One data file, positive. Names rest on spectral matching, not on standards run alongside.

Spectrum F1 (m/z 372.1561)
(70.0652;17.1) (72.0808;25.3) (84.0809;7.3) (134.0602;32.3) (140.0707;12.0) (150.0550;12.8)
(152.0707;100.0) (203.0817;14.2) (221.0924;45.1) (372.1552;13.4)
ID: Likely formula C19H21N3O5 ([M+H]+, ion C19H22N3O5+). Confidence 0.87. RT = 2.1 min.
Peak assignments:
70.0652 = C4H8N+
72.0808 = C4H10N+
84.0809 = C5H10N+
134.0602 = C8H8NO+
140.0707 = C7H10NO2+
150.0550 = C8H8NO2+
152.0707 = C8H10NO2+
203.0817 = C11H11N2O2+ loss of C8H11NO3
221.0924 = C11H13N2O3+ loss of C8H9NO2
372.1552 = C19H22N3O5+ (precursor)

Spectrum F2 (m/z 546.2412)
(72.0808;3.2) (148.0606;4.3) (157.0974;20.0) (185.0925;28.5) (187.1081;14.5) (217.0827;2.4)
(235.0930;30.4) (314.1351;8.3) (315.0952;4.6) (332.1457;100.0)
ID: Likely formula C22H35N5O11 ([M+H]+, ion C22H36N5O11+). Class: Polypeptides. Confidence 0.98. RT = 1.9 min.
Peak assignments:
148.0606 = C5H10NO4+
157.0974 = C7H13N2O2+
185.0925 = C8H13N2O3+
187.1081 = C8H15N2O3+
235.0930 = C8H15N2O6+
314.1351 = C13H20N3O6+
332.1457 = C13H22N3O7+
Chance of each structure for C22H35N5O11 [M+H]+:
CC(C)C(NC(=O)C(N)CC(=O)O)C(=O)N1CCCC1C(=O)NC(CO)C(=O)NC(CCC(=O)O)C(=O)O (in silico) 0.22
not listed 0.78

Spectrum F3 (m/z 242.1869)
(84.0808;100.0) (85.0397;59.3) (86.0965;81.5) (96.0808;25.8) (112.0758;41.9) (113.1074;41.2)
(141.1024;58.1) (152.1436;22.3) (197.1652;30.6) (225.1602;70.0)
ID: Likely formula C12H23N3O2 ([M+H]+, ion C12H24N3O2+). Confidence 0.73. RT = 2.0 min.
Peak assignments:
84.0808 = C5H10N+ loss of C7H14N2O2
85.0397 = C3H5N2O+ loss of C9H19NO
86.0965 = C5H12N+ loss of C7H12N2O2
96.0808 = C6H10N+ loss of C6H14N2O2
112.0758 = C6H10NO+ loss of C6H14N2O
113.1074 = C6H13N2+ loss of C6H11NO2
141.1024 = C7H13N2O+ loss of C5H11NO
152.1436 = C10H18N+ loss of C2H6N2O2
197.1652 = C11H21N2O+ loss of CH3NO
225.1602 = C12H21N2O2+ loss of NH3
Chance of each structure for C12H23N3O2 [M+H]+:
3-(4-aminobutyl)-6-(2-methylpropyl)piperazine-2,5-dione, CC(C)CC1NC(=O)C(CCCCN)NC1=O 0.34
3-(4-aminobutyl)-6-[(2S)-butan-2-yl]piperazine-2,5-dione, CCC(C)C1NC(=O)C(CCCCN)NC1=O (in silico) 0.12
not listed 0.54

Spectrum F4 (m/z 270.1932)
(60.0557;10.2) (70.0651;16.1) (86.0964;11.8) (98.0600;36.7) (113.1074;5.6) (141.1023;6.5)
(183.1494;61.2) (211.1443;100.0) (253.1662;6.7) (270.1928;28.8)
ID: Likely formula C12H23N5O2 ([M+H]+, ion C12H24N5O2+). Class: Carboxylic acids and derivatives. Confidence 1.00. RT = 2.2 min.
Peak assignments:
70.0651 = C4H8N+
86.0964 = C5H12N+ loss of C7H12N4O2
98.0600 = C5H8NO+ loss of C7H16N4O
113.1074 = C6H13N2+ loss of C6H11N3O2
141.1023 = C7H13N2O+ loss of C5H11N3O
183.1494 = C10H19N2O+ loss of C2H5N3O
211.1443 = C11H19N2O2+ loss of CH5N3
253.1662 = C12H21N4O2+ loss of NH3
270.1928 = C12H24N5O2+ (precursor)
Chance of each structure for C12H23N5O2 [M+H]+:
cyclo(L-Leu-Arg), CC(C)CC1NC(=O)C(CCCNC(=N)N)NC1=O 0.44
CCC(C)C1NC(=O)C(CCCNC(=N)N)NC1=O (in silico) 0.07
not listed 0.49

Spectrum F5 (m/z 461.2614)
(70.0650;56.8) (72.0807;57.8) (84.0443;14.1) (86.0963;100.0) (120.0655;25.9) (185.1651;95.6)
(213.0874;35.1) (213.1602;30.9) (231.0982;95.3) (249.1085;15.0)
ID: Likely formula C20H36N4O8 ([M+H]+, ion C20H37N4O8+). Confidence 0.93. RT = 2.1 min.
Peak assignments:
70.0650 = C4H8N+
72.0807 = C4H10N+
84.0443 = C4H6NO+
86.0963 = C5H12N+
120.0655 = C4H10NO3+
185.1651 = C10H21N2O+
213.0874 = C9H13N2O4+
213.1602 = C11H21N2O2+
231.0982 = C9H15N2O5+
249.1085 = C9H17N2O6+

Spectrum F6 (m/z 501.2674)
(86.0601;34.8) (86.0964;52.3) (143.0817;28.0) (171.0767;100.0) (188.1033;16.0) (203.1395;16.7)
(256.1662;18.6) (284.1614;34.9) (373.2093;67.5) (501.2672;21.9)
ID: Likely formula C21H36N6O8 ([M+H]+, ion C21H37N6O8+). Confidence 0.93. RT = 2.3 min.
Peak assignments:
86.0601 = C4H8NO+
86.0964 = C5H12N+
143.0817 = C6H11N2O2+
171.0767 = C7H11N2O3+
188.1033 = C7H14N3O3+
203.1395 = C9H19N2O3+
256.1662 = C12H22N3O3+
284.1614 = C13H22N3O4+
501.2672 = C21H37N6O8+ (precursor)
Chance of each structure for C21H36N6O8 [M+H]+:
CCC(C)C(NC(=O)CNC(=O)C1CC(O)CN1C(=O)C(C)NC(=O)CN)C(=O)NC(C)C(=O)O (in silico) 0.11
not listed 0.89

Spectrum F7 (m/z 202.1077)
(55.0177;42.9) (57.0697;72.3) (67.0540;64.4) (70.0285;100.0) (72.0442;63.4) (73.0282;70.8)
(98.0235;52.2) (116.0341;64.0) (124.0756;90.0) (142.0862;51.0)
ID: Ion formula C9H16NO4+; adduct and structure open. Confidence 1.00. RT = 2.0 min.
Peak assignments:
55.0177 = C3H3O+ loss of C6H13NO3
57.0697 = C4H9+ loss of C5H7NO4
67.0540 = C5H7+ loss of C4H9NO4
70.0285 = C3H4NO+ loss of C6H12O3
72.0442 = C3H6NO+ loss of C6H10O3
73.0282 = C3H5O2+ loss of C6H11NO2
98.0235 = C4H4NO2+ loss of C5H12O2
116.0341 = C4H6NO3+ loss of C5H10O
124.0756 = C7H10NO+ loss of C2H6O3
142.0862 = C7H12NO2+ loss of C2H4O2

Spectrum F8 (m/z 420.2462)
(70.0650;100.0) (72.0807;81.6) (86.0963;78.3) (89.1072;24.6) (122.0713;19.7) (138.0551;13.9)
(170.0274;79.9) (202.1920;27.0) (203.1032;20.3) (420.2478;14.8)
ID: Likely formula C17H33N5O7 ([M+H]+, ion C17H34N5O7+). Class: Carboxylic acids and derivatives. Confidence 0.93. RT = 1.8 min.
Peak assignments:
70.0650 = C4H8N+
72.0807 = C4H10N+
86.0963 = C5H12N+
89.1072 = C4H13N2+
122.0713 = C6H8N3+
138.0551 = C7H8NO2+
202.1920 = C10H24N3O+
203.1032 = C8H15N2O4+
420.2478 = C17H34N5O7+ (precursor)

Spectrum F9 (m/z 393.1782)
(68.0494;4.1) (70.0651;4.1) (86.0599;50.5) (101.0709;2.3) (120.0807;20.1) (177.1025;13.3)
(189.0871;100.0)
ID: Likely formula C18H24N4O6 ([M+H]+, ion C18H25N4O6+). Confidence 1.00. RT = 2.3 min.
Peak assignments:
68.0494 = C4H6N+
70.0651 = C4H8N+
86.0599 = C4H8NO+
120.0807 = C8H10N+
189.0871 = C7H13N2O4+
Chance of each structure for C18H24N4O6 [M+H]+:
NC(Cc1ccccc1)C(=O)NCC(=O)N1CC(O)CC1C(=O)NCC(=O)O (in silico) 0.19
NCC(=O)NC(Cc1ccccc1)C(=O)N1CC(O)CC1C(=O)NCC(=O)O (in silico) 0.03
not listed 0.78

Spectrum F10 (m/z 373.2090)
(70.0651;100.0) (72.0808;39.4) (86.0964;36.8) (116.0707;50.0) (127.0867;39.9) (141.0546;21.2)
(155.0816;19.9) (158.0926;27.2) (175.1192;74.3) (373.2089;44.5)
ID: Likely formula C16H28N4O6 ([M+H]+, ion C16H29N4O6+). Class: Carboxylic acids and derivatives. Confidence 0.95. RT = 2.3 min.
Peak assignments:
70.0651 = C4H8N+
72.0808 = C4H10N+
86.0964 = C5H12N+
116.0707 = C5H10NO2+
127.0867 = C6H11N2O+
141.0546 = C7H9O3+
155.0816 = C7H11N2O2+
158.0926 = C6H12N3O2+
175.1192 = C6H15N4O2+ loss of C10H14O4
373.2089 = C16H29N4O6+ (precursor)

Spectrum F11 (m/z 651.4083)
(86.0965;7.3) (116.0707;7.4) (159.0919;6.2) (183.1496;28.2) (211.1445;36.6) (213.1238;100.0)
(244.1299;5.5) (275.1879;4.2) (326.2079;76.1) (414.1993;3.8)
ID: Ion formula C32H55N6O8+; adduct and structure open. Class: Polypeptides. Confidence 0.99. RT = 2.1 min.
Peak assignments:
86.0965 = C5H12N+
116.0707 = C5H10NO2+
159.0919 = C10H11N2+
183.1496 = C10H19N2O+
211.1445 = C11H19N2O2+
213.1238 = C10H17N2O3+
244.1299 = C10H18N3O4+
326.2079 = C16H28N3O4+

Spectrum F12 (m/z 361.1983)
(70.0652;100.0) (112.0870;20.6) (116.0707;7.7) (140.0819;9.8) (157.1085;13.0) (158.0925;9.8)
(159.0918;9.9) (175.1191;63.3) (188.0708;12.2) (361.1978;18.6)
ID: Likely formula C17H24N6O3 ([M+H]+, ion C17H25N6O3+). Confidence 0.96. RT = 2.1 min.
Peak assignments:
70.0652 = C4H8N+
112.0870 = C5H10N3+
116.0707 = C5H10NO2+
140.0819 = C6H10N3O+
157.1085 = C6H13N4O+
158.0925 = C6H12N3O2+
159.0918 = C10H11N2+
175.1191 = C6H15N4O2+ loss of C11H10N2O
188.0708 = C11H10NO2+ loss of C6H15N5O
361.1978 = C17H25N6O3+ (precursor)
Chance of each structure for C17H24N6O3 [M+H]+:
N=C(N)NCCCC(N)C(=O)NC(Cc1c[nH]c2ccccc12)C(=O)O 0.19
not listed 0.81

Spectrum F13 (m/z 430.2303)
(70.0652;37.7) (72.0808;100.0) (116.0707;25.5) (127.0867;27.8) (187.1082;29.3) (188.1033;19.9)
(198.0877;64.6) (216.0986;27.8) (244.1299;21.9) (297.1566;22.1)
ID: Likely formula C18H31N5O7 ([M+H]+, ion C18H32N5O7+). Confidence 1.00. RT = 2.2 min.
Peak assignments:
70.0652 = C4H8N+
72.0808 = C4H10N+
116.0707 = C5H10NO2+
127.0867 = C6H11N2O+
187.1082 = C8H15N2O3+
188.1033 = C7H14N3O3+
198.0877 = C8H12N3O3+
216.0986 = C8H14N3O4+
244.1299 = C10H18N3O4+ loss of C8H14N2O3
297.1566 = C13H21N4O4+ loss of C5H11NO3

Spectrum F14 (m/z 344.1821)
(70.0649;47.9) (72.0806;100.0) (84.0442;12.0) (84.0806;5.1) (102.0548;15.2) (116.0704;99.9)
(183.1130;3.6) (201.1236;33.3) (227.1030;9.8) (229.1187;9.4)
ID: Likely formula C15H25N3O6 ([M+H]+, ion C15H26N3O6+). Confidence 1.00. RT = 1.8 min.
Peak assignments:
70.0649 = C4H8N+
72.0806 = C4H10N+
84.0442 = C4H6NO+
84.0806 = C5H10N+
102.0548 = C4H8NO2+
116.0704 = C5H10NO2+
201.1236 = C9H17N2O3+ loss of C6H9NO3
227.1030 = C10H15N2O4+ loss of C5H11NO2
229.1187 = C10H17N2O4+ loss of C5H9NO2
Chance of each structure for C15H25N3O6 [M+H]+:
Val-Glu-Pro, CC(C)C(N)C(=O)NC(CCC(=O)O)C(=O)N1CCCC1C(=O)O 0.38
Glu-Val-Pro, CC(C)C(NC(=O)C(N)CCC(=O)O)C(=O)N1CCCC1C(=O)O 0.11
not listed 0.51

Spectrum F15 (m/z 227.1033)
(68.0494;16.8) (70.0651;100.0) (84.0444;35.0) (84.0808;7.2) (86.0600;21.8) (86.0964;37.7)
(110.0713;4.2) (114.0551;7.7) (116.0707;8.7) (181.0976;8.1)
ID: Likely formula C10H14N2O4 ([M+H]+, ion C10H15N2O4+). Class: Carboxylic acids and derivatives. Confidence 0.85. RT = 1.9 min.
Peak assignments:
68.0494 = C4H6N+ loss of C6H9NO4
70.0651 = C4H8N+ loss of C6H7NO4
84.0444 = C4H6NO+ loss of C6H9NO3
84.0808 = C5H10N+ loss of C5H5NO4
86.0600 = C4H8NO+ loss of C6H7NO3
86.0964 = C5H12N+ loss of C5H3NO4
114.0551 = C5H8NO2+ loss of C5H7NO2
116.0707 = C5H10NO2+ loss of C5H5NO2
181.0976 = C9H13N2O2+ loss of CH2O2

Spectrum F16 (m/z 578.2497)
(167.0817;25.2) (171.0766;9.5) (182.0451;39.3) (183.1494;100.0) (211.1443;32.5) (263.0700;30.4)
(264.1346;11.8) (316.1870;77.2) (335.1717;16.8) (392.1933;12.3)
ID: Likely formula C23H39N5O10S ([M+H]+, ion C23H40N5O10S+). Confidence 0.96. RT = 2.1 min.
Peak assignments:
167.0817 = C8H11N2O2+
171.0766 = C7H11N2O3+
182.0451 = C8H8NO4+
183.1494 = C10H19N2O+
211.1443 = C11H19N2O2+
264.1346 = C13H18N3O3+
316.1870 = C14H26N3O5+
335.1717 = C16H23N4O4+
392.1933 = C18H26N5O5+ loss of C5H14O5S
Chance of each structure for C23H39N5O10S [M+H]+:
CCC(C)C(NC(=O)C1CCCN1C(=O)C(CCS(C)=O)NC(=O)C(N)CC(=O)O)C(=O)NC(CO)C(=O)O (in silico) 0.17
CC(C)CC(NC(=O)C1CCCN1C(=O)C(CCS(C)=O)NC(=O)C(N)CC(=O)O)C(=O)NC(CO)C(=O)O (in silico) 0.03
not listed 0.80

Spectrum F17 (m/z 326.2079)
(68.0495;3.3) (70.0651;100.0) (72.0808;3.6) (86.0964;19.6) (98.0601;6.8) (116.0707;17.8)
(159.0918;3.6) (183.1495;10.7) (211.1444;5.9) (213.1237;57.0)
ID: Ion formula C16H28N3O4+; adduct and structure open. Confidence 1.00. RT = 2.1 min.
Peak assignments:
70.0651 = C4H8N+
86.0964 = C5H12N+
98.0601 = C5H8NO+
116.0707 = C5H10NO2+
183.1495 = C10H19N2O+ loss of C6H9NO3
211.1444 = C11H19N2O2+ loss of C5H9NO2
213.1237 = C10H17N2O3+ loss of C6H11NO

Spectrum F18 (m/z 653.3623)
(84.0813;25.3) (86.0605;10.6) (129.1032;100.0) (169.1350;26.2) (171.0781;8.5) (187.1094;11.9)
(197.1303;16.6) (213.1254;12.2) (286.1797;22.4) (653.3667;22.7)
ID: Likely formula C29H48N8O9 ([M+H]+, ion C29H49N8O9+). Class: Polypeptides. Confidence 0.94. RT = 2.1 min.
Peak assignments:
84.0813 = C5H10N+
86.0605 = C4H8NO+
129.1032 = C6H13N2O+
213.1254 = C13H15N3+•
286.1797 = C18H24NO2+
653.3667 = C29H49N8O9+ (precursor)
Chance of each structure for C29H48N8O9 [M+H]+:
CC(NC(=O)C(NC(=O)C1CCCN1C(=O)C(CCCCN)NC(=O)C(CCC(N)=O)NC(=O)C1CCC(=O)N1)C(C)C)C(=O)O (in silico) 0.10
not listed 0.90

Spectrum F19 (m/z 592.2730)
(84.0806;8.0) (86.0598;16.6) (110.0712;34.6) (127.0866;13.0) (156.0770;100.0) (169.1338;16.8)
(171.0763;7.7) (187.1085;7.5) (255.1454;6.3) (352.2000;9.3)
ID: Likely formula C26H37N7O9 ([M+H]+, ion C26H38N7O9+). Confidence 0.90. RT = 2.1 min.
Peak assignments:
84.0806 = C5H10N+
86.0598 = C4H8NO+
110.0712 = C5H8N3+
127.0866 = C6H11N2O+
156.0770 = C6H10N3O2+
169.1338 = C9H17N2O+
171.0763 = C7H11N2O3+
187.1085 = C8H15N2O3+
255.1454 = C11H19N4O3+
Chance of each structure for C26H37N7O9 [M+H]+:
CC(C)C(NC(=O)C1CCCN1C(=O)C(CCC(=O)O)NC(=O)C1CCC(=O)N1)C(=O)NC(Cc1cnc[nH]1)C(=O)O (in silico) 0.17
not listed 0.83

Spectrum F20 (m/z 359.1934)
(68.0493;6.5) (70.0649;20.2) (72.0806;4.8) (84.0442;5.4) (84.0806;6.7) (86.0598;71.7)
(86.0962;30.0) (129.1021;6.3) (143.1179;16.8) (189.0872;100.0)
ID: Likely formula C15H26N4O6 ([M+H]+, ion C15H27N4O6+). Confidence 0.96. RT = 1.9 min.
Peak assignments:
68.0493 = C4H6N+
70.0649 = C4H8N+
72.0806 = C4H10N+
84.0442 = C4H6NO+
84.0806 = C5H10N+
86.0598 = C4H8NO+
86.0962 = C5H12N+
129.1021 = C6H13N2O+
143.1179 = C7H15N2O+
189.0872 = C7H13N2O4+ loss of C8H14N2O2
Chance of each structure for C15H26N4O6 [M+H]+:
CC(C)CC(NC(=O)CN)C(=O)N1CC(O)CC1C(=O)NCC(=O)O (in silico) 0.10
CCC(C)C(NC(=O)CN)C(=O)N1CC(O)CC1C(=O)NCC(=O)O (in silico) 0.04
not listed 0.86

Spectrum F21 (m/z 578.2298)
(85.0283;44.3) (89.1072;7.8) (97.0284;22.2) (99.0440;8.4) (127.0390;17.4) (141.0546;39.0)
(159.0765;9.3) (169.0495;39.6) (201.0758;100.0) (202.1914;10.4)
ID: Likely formula C21H36O17 ([M+NH4]+, ion C21H40NO17+). Confidence 1.00. RT = 1.8 min.
Peak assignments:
85.0283 = C4H5O2+
97.0284 = C5H5O2+
99.0440 = C5H7O2+
127.0390 = C6H7O3+
141.0546 = C7H9O3+
169.0495 = C8H9O4+
201.0758 = C9H13O5+

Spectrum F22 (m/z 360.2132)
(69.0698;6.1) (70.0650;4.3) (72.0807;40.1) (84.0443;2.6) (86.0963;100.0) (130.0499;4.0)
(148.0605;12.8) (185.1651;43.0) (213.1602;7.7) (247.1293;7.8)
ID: Likely formula C16H29N3O6 ([M+H]+, ion C16H30N3O6+). Class: Polypeptides. Confidence 1.00. RT = 2.0 min.
Peak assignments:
69.0698 = C5H9+
70.0650 = C4H8N+
72.0807 = C4H10N+
86.0963 = C5H12N+
148.0605 = C5H10NO4+
185.1651 = C10H21N2O+ loss of C6H9NO5
213.1602 = C11H21N2O2+ loss of C5H9NO4
247.1293 = C10H19N2O5+ loss of C6H11NO
Chance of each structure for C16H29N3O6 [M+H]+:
Ile-Val-Glu, CCC(C)C(N)C(=O)NC(C(=O)NC(CCC(=O)O)C(=O)O)C(C)C 0.48
Leu-Val-Glu, CC(C)CC(N)C(=O)NC(C(=O)NC(CCC(=O)O)C(=O)O)C(C)C 0.06
Val-Ile-Glu, CCC(C)C(NC(=O)C(N)C(C)C)C(=O)NC(CCC(=O)O)C(=O)O 0.04
not listed 0.42

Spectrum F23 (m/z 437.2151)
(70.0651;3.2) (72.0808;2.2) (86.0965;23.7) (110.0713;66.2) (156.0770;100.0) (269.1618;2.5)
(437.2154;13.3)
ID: Ion formula C19H29N6O6+; adduct and structure open. Confidence 0.96. RT = 2.0 min.
Peak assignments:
86.0965 = C5H12N+
110.0713 = C5H8N3+
156.0770 = C6H10N3O2+
437.2154 = C19H29N6O6+ (precursor)

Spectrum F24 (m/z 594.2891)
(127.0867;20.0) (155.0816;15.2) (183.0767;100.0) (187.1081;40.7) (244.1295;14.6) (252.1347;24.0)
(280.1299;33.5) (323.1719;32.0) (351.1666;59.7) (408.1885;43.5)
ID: Likely formula C26H39N7O9 ([M+H]+, ion C26H40N7O9+). Confidence 0.96. RT = 2.0 min.
Peak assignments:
127.0867 = C6H11N2O+
155.0816 = C7H11N2O2+
183.0767 = C8H11N2O3+
187.1081 = C8H15N2O3+
244.1295 = C10H18N3O4+
252.1347 = C12H18N3O3+
323.1719 = C15H23N4O4+
351.1666 = C16H23N4O5+
408.1885 = C18H26N5O6+ loss of C8H14N2O3

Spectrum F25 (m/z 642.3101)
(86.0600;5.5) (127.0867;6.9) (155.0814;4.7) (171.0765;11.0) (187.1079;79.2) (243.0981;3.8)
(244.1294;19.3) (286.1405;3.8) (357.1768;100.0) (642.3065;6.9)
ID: Likely formula C27H43N7O11 ([M+H]+, ion C27H44N7O11+). Confidence 0.93. RT = 1.9 min.
Peak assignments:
86.0600 = C4H8NO+
127.0867 = C6H11N2O+
155.0814 = C7H11N2O2+
171.0765 = C7H11N2O3+
187.1079 = C8H15N2O3+
244.1294 = C10H18N3O4+
642.3065 = C27H44N7O11+ (precursor)

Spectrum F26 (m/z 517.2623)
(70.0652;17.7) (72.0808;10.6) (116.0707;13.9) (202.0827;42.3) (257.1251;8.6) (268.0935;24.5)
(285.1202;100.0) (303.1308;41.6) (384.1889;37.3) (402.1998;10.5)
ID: Likely formula C21H36N6O9 ([M+H]+, ion C21H37N6O9+). Class: Carboxylic acids and derivatives. Confidence 0.99. RT = 2.3 min.
Peak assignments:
70.0652 = C4H8N+
72.0808 = C4H10N+
116.0707 = C5H10NO2+
202.0827 = C7H12N3O4+
257.1251 = C10H17N4O4+
268.0935 = C11H14N3O5+
285.1202 = C11H17N4O5+
303.1308 = C11H19N4O6+

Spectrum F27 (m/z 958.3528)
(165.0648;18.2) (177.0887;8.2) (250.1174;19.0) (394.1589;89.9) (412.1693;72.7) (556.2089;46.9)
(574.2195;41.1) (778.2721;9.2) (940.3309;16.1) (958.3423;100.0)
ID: Unknown. RT = 2.2 min

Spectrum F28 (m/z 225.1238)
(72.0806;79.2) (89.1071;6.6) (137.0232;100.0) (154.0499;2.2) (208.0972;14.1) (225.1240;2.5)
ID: Ion formula C11H17N2O3+; adduct and structure open. Confidence 1.00. RT = 2.1 min.
Peak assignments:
72.0806 = C4H10N+ loss of C7H7NO3
89.1071 = C4H13N2+ loss of C7H4O3
137.0232 = C7H5O3+ loss of C4H12N2
208.0972 = C11H14NO3+ loss of NH3
225.1240 = C11H17N2O3+ (precursor)

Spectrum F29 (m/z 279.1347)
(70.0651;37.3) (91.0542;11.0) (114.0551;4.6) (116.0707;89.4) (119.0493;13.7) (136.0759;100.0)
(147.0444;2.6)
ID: Level 2: tyrosyl-proline | C14H18N2O4 | [M+H]+ | NC(Cc1ccc(O)cc1)C(=O)N1CCCC1C(=O)O. RT = 2.0 min.
Peak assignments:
70.0651 = C4H8N+ pyrrolinium (proline/pyrrolidine immonium)
91.0542 = C7H7+ benzyl/tropylium
114.0551 = C5H8NO2+ (piece *N1CCCC1C(=O)O)
116.0707 = C5H10NO2+ (piece *N1CCCC1C(=O)O)
119.0493 = C8H7O+ loss of C6H12N2O3
136.0759 = C8H10NO+ tyrosine immonium
147.0444 = C9H7O2+ loss of C5H12N2O2

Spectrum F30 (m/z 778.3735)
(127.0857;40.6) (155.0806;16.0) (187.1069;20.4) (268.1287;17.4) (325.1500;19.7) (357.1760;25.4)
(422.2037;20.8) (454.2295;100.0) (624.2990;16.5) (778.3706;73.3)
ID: Likely formula C34H51N9O12 ([M+H]+, ion C34H52N9O12+). Class: Polypeptides. Confidence 0.92. RT = 2.1 min.
Peak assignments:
127.0857 = C6H11N2O+
187.1069 = C8H15N2O3+
268.1287 = C12H18N3O4+
624.2990 = C27H42N7O10+ loss of C7H10N2O2
778.3706 = C34H52N9O12+ (precursor)
Chance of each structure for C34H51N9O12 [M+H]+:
CC(NC(=O)C1CCCN1C(=O)CNC(=O)C1CC(O)CN1C(=O)C1CCCN1C(=O)CNC(=O)C1CC(O)CN1C(=O)C1CCCN1C(=O)CN)C(=O)O (in silico) 0.18
not listed 0.82

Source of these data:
Species: Burkholderia
Instrument: Orbitrap ID-X
Preparation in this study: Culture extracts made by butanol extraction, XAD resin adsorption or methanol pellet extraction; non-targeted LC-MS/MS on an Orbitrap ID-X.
Medium: M9
Extract: XAD resin
Method: Orbitrap ID-X LC-MS/MS
Study: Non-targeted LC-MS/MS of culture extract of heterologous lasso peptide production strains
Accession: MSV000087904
